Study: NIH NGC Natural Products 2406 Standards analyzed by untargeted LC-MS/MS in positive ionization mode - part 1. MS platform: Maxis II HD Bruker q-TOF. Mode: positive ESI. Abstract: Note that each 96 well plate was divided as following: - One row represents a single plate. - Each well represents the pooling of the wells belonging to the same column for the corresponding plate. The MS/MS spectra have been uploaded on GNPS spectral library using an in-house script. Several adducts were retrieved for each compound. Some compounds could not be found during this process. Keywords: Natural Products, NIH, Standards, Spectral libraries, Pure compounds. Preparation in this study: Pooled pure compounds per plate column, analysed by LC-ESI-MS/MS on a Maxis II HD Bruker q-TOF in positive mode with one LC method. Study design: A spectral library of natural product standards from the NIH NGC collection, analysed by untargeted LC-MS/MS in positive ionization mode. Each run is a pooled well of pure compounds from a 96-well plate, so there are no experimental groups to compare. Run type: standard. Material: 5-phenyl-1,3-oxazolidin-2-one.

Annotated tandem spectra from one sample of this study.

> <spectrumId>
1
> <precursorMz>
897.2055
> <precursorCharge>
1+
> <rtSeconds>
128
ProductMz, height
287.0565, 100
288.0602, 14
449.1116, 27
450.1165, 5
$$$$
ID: The ion is C42H41O22+. Likely class: Flavonoids.
Peak assignments: 287.0565 = C15H11O6+
Candidates for C21H20O11 [2M+H]+, with the chance of each: Luteolin-7-glucoside, O=c1cc(-c2ccc(O)c(O)c2)oc2cc(OC3OC(CO)C(O)C(O)C3O)cc(O)c12 (0.30); Luteolin-4'-O-glucoside, O=c1cc(-c2ccc(OC3OC(CO)C(O)C(O)C3O)c(O)c2)oc2cc(O)cc(O)c12 (0.06); kaempferol-7-O-hexoside, O=c1c(O)c(-c2ccc(O)cc2)oc2cc(OC3OC(CO)C(O)C(O)C3O)cc(O)c12 (0.04); Plantaginin, O=c1cc(-c2ccc(O)cc2)oc2cc(OC3OC(CO)C(O)C(O)C3O)c(O)c(O)c12 (0.04); other (0.56)

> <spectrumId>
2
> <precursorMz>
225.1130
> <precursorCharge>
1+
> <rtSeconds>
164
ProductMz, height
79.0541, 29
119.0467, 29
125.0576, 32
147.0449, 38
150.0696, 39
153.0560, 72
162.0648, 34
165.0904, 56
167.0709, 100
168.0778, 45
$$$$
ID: The ion is C12H17O4+. Likely class: Benzene and substituted derivatives.
Peak assignments: 79.0541 = C6H7+; 147.0449 = C9H7O2+; 153.0560 = C8H9O3+; 165.0904 = C10H13O2+; 167.0709 = C9H11O3+
Candidates, with the chance of each: 1-(2,4,5-trimethoxyphenyl)propane-1,2-diol, COc1cc(OC)c(C(O)C(C)O)cc1OC as [M+H-H2O]+ (0.09); Acoramone, COc1cc(OC)c(OC)cc1CC(C)=O as [M+H]+ (0.06); other (0.85)

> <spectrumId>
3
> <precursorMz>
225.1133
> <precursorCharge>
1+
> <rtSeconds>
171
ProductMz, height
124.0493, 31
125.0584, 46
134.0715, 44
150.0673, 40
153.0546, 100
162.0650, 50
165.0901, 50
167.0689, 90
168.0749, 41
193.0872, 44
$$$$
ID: The ion is C12H17O4+. Likely class: Benzene and substituted derivatives.
Peak assignments: 125.0584 = C7H9O2+; 153.0546 = C8H9O3+; 165.0901 = C10H13O2+; 167.0689 = C9H11O3+; 193.0872 = C11H13O3+
Candidates, with the chance of each: 1-(2,4,5-trimethoxyphenyl)propane-1,2-diol, COc1cc(OC)c(C(O)C(C)O)cc1OC as [M+H-H2O]+ (0.09); Acoramone, COc1cc(OC)c(OC)cc1CC(C)=O as [M+H]+ (0.06); other (0.85)

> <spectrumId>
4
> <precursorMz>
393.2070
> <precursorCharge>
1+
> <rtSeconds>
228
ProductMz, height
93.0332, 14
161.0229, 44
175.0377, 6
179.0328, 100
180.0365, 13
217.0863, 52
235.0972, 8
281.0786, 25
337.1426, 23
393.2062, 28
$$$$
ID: C25H29O4+; most likely C25H28O4 as [M+H]+. No structure assigned.
Peak assignments: 93.0332 = C6H5O+; 161.0229 = C9H5O3+; 175.0377 = C10H7O3+; 179.0328 = C9H7O4+; 217.0863 = C13H13O3+; 235.0972 = C13H15O4+; 281.0786 = C17H13O4+; 337.1426 = C21H21O4+; 393.2062 = C25H29O4+ (precursor)
Candidates for C25H28O4 [M+H]+, with the chance of each: CC(C)=CCc1cc2c(c(CC=C(C)C)c1O)OC(c1ccc(O)cc1)CC2=O (0.06); CC(C)=CCc1cc(C(=O)C=Cc2ccc(O)cc2)c(O)c(CC=C(C)C)c1O (0.06); other (0.88)

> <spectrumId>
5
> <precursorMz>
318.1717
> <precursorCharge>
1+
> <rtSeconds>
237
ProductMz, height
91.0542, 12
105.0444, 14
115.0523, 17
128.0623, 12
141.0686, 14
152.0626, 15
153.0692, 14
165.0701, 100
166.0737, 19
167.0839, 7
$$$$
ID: The ion is C18H24NO4+.
Peak assignments: 91.0542 = C7H7+; 141.0686 = C11H9+; 153.0692 = C12H9+; 165.0701 = C13H9+; 167.0839 = C13H11+

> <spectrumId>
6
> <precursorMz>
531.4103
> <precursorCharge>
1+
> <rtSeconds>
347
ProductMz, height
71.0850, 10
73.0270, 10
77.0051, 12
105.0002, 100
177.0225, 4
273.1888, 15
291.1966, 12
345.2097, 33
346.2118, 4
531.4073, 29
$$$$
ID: CCCCCCCCCCCCOC(=O)CCSCCC(=O)OCCCCCCC(O)CCCCC or a close isomer (C30H58O5S, [M+H]+). Likely class: Carboxylic acids and derivatives.
Peak assignments: 71.0850 = C5H11+; 73.0270 = C3H5O2+; 77.0051 = C2H5OS+; 105.0002 = C3H5O2S+; 177.0225 = C6H9O4S+; 273.1888 = C15H29O2S+; 345.2097 = C18H33O4S+; 531.4073 = C30H59O5S+ (precursor)
Candidates for C30H58O5S [M+H]+, with the chance of each: Didodecyl 3,3'-sulphinylbispropionate, CCCCCCCCCCCCOC(=O)CC[S+]([O-])CCC(=O)OCCCCCCCCCCCC (0.21); CCCCCCCCCCCCOC(=O)CCSCCC(=O)OCCCCCCC(O)CCCCC (0.12); other (0.67)

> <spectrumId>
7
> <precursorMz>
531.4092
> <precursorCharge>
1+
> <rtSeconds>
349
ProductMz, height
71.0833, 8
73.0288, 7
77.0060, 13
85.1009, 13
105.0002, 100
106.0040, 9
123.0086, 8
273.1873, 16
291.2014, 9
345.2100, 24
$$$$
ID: C30H59O5S+; most likely C30H58O5S as [M+H]+. No structure assigned. Likely class: Carboxylic acids and derivatives.
Peak assignments: 73.0288 = C3H5O2+; 77.0060 = C2H5OS+; 85.1009 = C6H13+; 105.0002 = C3H5O2S+; 291.2014 = C15H31O3S+; 345.2100 = C18H33O4S+
Candidates for C30H58O5S [M+H]+, with the chance of each: Didodecyl 3,3'-sulphinylbispropionate, CCCCCCCCCCCCOC(=O)CC[S+]([O-])CCC(=O)OCCCCCCCCCCCC (0.44); CCCCCCCCCCCCOC(=O)CCSCCC(=O)OCCCCCCC(O)CCCCC (0.04); CCCCCCCCCCCCOC(=O)CCSCC(O)C(=O)OCCCCCCCCCCCC (0.03); CCCCCCCCCCCCOC(=O)CCSCCC(=O)OCCCCCCCCCCCCO (in silico) (0.03); other (0.46)
